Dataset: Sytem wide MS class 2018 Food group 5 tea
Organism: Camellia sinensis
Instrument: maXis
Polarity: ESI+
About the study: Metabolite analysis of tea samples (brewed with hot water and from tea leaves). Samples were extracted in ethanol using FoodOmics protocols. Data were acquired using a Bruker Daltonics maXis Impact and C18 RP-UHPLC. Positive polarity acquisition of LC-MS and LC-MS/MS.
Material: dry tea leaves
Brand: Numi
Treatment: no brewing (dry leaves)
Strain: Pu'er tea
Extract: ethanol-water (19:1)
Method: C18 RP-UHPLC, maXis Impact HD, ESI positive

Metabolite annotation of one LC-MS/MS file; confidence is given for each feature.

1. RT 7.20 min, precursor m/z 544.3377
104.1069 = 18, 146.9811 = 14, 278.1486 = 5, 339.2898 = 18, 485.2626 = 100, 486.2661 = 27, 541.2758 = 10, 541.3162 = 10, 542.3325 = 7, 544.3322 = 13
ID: Ion C26H52NNaO7P+, likely [M+Na]+ of C26H52NO7P; structure open. Class: Glycerophospholipids.
Peaks: 544.3322: precursor | 485.2626: C23H43NaO7P+ | 339.2898: C21H39O3+ | 278.1486: C10H26NNaO4P+ | 146.9811: C2H5NaO4P+ | 104.1069: C5H14NO+

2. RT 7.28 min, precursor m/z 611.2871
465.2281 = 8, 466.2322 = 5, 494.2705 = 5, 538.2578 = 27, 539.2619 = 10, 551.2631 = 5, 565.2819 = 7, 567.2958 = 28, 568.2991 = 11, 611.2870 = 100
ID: Ion C35H39N4O6+, likely [M+H]+ of C35H38N4O6; structure open. Class: Tetrapyrroles and derivatives.
Peaks: 611.2870: precursor | 567.2958: C34H39N4O4+ | 565.2819: C34H37N4O4+ | 551.2631: C33H35N4O4+ | 538.2578: C34H36NO5+ | 494.2705: C33H36NO3+ | 466.2322: C26H32N3O5+ | 465.2281: C29H29N4O2+

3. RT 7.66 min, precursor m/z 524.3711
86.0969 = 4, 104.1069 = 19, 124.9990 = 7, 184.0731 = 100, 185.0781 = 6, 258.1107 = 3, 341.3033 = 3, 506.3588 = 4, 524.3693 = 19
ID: Fragments are those of a lysophosphatidylcholine. Mass fits LPC 18:0, C26H54NO7P, as [M+H]+.
Peaks: 524.3693: precursor | 506.3588: C26H53NO6P+ | 184.0731: C5H15NO4P+ | 124.9990: C2H6O4P+ | 104.1069: C5H14NO+

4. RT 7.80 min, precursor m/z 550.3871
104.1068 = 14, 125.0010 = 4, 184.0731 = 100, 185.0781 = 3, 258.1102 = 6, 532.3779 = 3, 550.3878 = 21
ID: LPC 20:1, C28H56NO7P, [M+H]+; lysophosphatidylcholine by its class-specific fragments.
Peaks: 550.3878: precursor | 258.1102: C8H21NO6P+ | 184.0731: C5H15NO4P+ | 104.1068: C5H14NO+

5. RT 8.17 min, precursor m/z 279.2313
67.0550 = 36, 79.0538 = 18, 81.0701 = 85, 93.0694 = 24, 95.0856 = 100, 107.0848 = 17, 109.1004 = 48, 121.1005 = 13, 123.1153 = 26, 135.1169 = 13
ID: Composition C18H31O2+; not identified further. Class: Fatty Acyls.
Peaks: 135.1169: C10H15+ | 121.1005: C9H13+ | 109.1004: C8H13+ | 107.0848: C8H11+ | 95.0856: C7H11+ | 93.0694: C7H9+ | 81.0701: C6H9+ | 79.0538: C6H7+ | 67.0550: C5H7+

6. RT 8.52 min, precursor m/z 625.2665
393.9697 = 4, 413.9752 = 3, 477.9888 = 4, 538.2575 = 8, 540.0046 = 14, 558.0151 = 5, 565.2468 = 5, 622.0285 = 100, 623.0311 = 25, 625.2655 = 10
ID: Not annotated.

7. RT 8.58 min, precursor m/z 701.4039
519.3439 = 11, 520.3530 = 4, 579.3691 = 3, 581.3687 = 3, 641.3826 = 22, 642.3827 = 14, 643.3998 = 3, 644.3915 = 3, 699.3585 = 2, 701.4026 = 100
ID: Ion C41H58NaO8+, likely [M+Na]+ of C41H58O8; structure open. Class: Prenol lipids.
Peaks: 701.4026: precursor | 579.3691: C36H51O6+

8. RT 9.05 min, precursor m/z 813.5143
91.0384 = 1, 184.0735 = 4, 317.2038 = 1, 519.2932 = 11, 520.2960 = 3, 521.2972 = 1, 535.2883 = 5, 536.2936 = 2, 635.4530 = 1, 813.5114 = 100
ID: Unassigned.

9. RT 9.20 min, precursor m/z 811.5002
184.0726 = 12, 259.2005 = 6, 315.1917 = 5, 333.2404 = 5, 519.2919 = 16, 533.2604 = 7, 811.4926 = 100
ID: Unassigned.

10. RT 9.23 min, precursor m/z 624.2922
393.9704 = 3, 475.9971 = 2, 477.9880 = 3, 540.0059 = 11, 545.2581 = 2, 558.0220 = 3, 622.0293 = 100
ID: No annotation.

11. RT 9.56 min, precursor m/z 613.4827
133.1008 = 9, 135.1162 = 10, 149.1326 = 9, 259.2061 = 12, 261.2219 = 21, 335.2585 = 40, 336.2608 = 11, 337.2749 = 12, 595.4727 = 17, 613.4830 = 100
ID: Composition C39H65O5+; not identified further. Class: Glycerolipids.
Peaks: 613.4830: precursor | 595.4727: C39H63O4+ | 337.2749: C21H37O3+ | 335.2585: C21H35O3+ | 261.2219: C18H29O+ | 259.2061: C18H27O+ | 149.1326: C11H17+ | 135.1162: C10H15+ | 133.1008: C10H13+

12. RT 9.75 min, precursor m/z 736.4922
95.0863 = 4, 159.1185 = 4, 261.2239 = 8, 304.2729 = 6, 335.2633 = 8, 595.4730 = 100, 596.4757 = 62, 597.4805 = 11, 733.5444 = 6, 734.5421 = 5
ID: PE 36:6, C41H70NO8P, [M+H]+; phosphatidylethanolamine by its class-specific fragments.
Peaks: 595.4730: C39H63O4+

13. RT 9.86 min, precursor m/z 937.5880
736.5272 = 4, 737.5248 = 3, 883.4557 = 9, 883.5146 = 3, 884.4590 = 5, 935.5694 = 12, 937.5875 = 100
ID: No confident match or formula.

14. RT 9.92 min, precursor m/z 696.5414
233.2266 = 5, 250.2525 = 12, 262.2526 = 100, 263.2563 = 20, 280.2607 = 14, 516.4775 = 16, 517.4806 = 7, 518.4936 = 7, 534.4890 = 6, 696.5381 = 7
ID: Ion C40H74NO8+, likely [M+H]+ of C40H73NO8; structure open. Class: Sphingolipids.
Peaks: 696.5381: precursor | 534.4890: C34H64NO3+ | 518.4936: C34H64NO2+ | 516.4775: C34H62NO2+ | 262.2526: C18H32N+ | 250.2525: C17H32N+ | 233.2266: C17H29+

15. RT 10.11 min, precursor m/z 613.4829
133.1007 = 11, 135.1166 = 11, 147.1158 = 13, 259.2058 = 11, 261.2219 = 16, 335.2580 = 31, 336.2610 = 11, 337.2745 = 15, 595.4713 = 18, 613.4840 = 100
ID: Composition C39H65O5+; not identified further. Class: Glycerolipids.
Peaks: 613.4840: precursor | 595.4713: C39H63O4+ | 337.2745: C21H37O3+ | 335.2580: C21H35O3+ | 261.2219: C18H29O+ | 259.2058: C18H27O+ | 147.1158: C11H15+ | 135.1166: C10H15+ | 133.1007: C10H13+

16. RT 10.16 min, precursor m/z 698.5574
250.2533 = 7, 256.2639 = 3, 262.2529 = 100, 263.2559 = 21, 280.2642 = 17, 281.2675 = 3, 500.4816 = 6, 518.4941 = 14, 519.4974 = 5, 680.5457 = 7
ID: Ion C40H76NO8+, likely [M+H]+ of C40H75NO8; structure open. Class: Sphingolipids.
Peaks: 680.5457: C40H74NO7+ | 518.4941: C34H64NO2+ | 500.4816: C34H62NO+ | 280.2642: C18H34NO+ | 262.2529: C18H32N+ | 250.2533: C17H32N+

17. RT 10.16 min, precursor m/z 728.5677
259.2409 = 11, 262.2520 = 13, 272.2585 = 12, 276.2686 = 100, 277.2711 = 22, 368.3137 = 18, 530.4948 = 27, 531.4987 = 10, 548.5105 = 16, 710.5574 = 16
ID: [M+H]+ of HexCer 35:2;O3, C41H77NO9.
Peaks: 710.5574: C41H76NO8+ | 530.4948: C35H64NO2+ | 368.3137: C22H42NO3+ | 276.2686: C19H34N+ | 272.2585: C16H34NO2+ | 262.2520: C18H32N+ | 259.2409: C19H31+

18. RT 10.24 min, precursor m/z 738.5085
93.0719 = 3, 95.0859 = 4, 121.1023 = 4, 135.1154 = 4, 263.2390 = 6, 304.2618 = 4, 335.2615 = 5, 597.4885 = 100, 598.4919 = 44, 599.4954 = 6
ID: Fragments are those of a phosphatidylethanolamine. Mass fits PE 36:5, C41H72NO8P, as [M+H]+.
Peaks: 597.4885: C39H65O4+

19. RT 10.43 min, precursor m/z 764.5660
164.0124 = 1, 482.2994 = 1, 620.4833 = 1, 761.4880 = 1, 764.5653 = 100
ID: [M+Na]+ of HexCer 36:2;O3, C42H79NO9. This ion alone may not settle the call.
Peaks: 764.5653: precursor | 620.4833: C35H67NNaO6+

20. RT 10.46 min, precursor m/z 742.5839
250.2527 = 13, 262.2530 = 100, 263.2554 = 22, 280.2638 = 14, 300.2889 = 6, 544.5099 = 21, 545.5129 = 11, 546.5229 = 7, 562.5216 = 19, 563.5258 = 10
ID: Ion C42H80NO9+, likely [M+H]+ of C42H79NO9; structure open. Class: Sphingolipids.
Peaks: 562.5216: C36H68NO3+ | 546.5229: C36H68NO2+ | 545.5129: C33H69O5+ | 544.5099: C36H66NO2+ | 300.2889: C18H38NO2+ | 280.2638: C18H34NO+ | 262.2530: C18H32N+ | 250.2527: C17H32N+

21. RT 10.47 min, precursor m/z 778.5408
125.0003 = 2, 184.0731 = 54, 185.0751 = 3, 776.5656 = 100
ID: Fragments are those of a phosphatidylcholine. Mass fits PC 36:6, C44H76NO8P, as [M+H]+.
Peaks: 184.0731: C5H15NO4P+

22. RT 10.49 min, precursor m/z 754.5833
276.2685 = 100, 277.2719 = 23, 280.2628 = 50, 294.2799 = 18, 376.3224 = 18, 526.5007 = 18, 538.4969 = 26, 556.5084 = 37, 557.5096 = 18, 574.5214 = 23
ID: Ion C43H80NO9+, likely [M+H]+ of C43H79NO9; structure open.
Peaks: 574.5214: C37H68NO3+ | 556.5084: C37H66NO2+ | 376.3224: C24H42NO2+ | 294.2799: C19H36NO+ | 280.2628: C18H34NO+ | 276.2685: C19H34N+

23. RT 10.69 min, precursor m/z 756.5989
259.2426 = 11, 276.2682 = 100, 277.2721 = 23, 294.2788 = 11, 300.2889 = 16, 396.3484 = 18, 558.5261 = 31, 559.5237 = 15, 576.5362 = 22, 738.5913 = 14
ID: Ion C43H82NO9+, likely [M+H]+ of C43H81NO9; structure open. Class: Sphingolipids.
Peaks: 576.5362: C37H70NO3+ | 559.5237: C41H67+ | 558.5261: C37H68NO2+ | 396.3484: C24H46NO3+ | 300.2889: C18H38NO2+ | 294.2788: C19H36NO+ | 276.2682: C19H34N+ | 259.2426: C19H31+

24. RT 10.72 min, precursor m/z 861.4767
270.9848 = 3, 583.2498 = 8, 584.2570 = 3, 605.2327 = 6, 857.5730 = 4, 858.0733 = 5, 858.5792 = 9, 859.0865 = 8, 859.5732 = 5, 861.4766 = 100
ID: Unassigned.

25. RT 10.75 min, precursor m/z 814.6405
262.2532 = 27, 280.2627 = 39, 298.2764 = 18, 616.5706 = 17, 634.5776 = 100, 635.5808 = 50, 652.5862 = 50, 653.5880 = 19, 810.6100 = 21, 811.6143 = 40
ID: Ion C46H88NO10+, likely [M+H]+ of C46H87NO10; structure open. Class: Sphingolipids.
Peaks: 652.5862: C40H78NO5+ | 634.5776: C40H76NO4+ | 280.2627: C18H34NO+ | 262.2532: C18H32N+

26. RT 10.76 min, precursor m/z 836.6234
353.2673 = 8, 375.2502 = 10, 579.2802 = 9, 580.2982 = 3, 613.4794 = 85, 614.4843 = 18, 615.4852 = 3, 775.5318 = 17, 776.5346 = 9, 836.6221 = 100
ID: [M+Na]+ of HexCer 40:2;O4, C46H87NO10. This ion alone may not settle the call.
Peaks: 836.6221: precursor | 613.4794: C37H66NaO5+

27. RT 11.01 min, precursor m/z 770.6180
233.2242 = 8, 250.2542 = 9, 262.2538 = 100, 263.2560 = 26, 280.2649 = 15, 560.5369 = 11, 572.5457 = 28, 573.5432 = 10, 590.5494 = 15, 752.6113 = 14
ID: [M+H]+ of HexCer 38:2;O3, C44H83NO9.
Peaks: 590.5494: C38H72NO3+ | 573.5432: C35H73O5+ | 560.5369: C37H70NO2+ | 262.2538: C18H32N+
